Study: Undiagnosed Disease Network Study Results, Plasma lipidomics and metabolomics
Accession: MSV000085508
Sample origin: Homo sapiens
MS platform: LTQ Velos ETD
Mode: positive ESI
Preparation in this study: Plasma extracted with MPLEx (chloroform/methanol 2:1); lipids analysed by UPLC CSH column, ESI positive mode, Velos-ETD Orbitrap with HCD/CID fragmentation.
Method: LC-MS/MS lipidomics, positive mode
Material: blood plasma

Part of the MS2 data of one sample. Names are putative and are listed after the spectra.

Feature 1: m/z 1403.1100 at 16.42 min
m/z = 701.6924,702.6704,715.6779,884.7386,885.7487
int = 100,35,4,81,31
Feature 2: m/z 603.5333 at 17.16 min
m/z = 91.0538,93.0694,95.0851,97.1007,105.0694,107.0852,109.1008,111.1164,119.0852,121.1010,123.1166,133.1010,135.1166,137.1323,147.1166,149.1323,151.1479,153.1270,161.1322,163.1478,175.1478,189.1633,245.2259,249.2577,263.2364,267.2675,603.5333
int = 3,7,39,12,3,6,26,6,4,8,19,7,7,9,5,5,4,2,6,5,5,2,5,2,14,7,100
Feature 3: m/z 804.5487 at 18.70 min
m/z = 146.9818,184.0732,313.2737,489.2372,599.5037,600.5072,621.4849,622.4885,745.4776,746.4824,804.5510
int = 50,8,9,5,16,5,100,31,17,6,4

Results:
1 (1403.1100): No annotation.
2 (603.5333): Ion C39H71O4+, likely [M+H-H2O]+ of C39H72O5; structure open. Confidence 0.92.
Peak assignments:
603.5333 C39H71O4+ precursor
267.2675 C18H35O+
263.2364 C18H31O+
249.2577 C18H33+
245.2259 C18H29+
189.1633 C14H21+
175.1478 C13H19+
163.1478 C12H19+
161.1322 C12H17+
153.1270 C10H17O+
151.1479 C11H19+
149.1323 C11H17+
147.1166 C11H15+
137.1323 C10H17+
135.1166 C10H15+
133.1010 C10H13+
123.1166 C9H15+
121.1010 C9H13+
119.0852 C9H11+
111.1164 C8H15+
109.1008 C8H13+
107.0852 C8H11+
105.0694 C8H9+
97.1007 C7H13+
95.0851 C7H11+
93.0694 C7H9+
91.0538 C7H7+
3 (804.5487): Ion C44H80NNaO8P+, likely [M+Na]+ of C44H80NO8P; structure open. Likely class: Glycerophospholipids. Confidence 0.94.
Peak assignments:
804.5510 C44H80NNaO8P+ precursor
745.4776 C41H71NaO8P+ loss of C3H9N
599.5037 C39H67O4+
489.2372 C25H39NaO6P+
313.2737 C19H37O3+
146.9818 C2H5NaO4P+
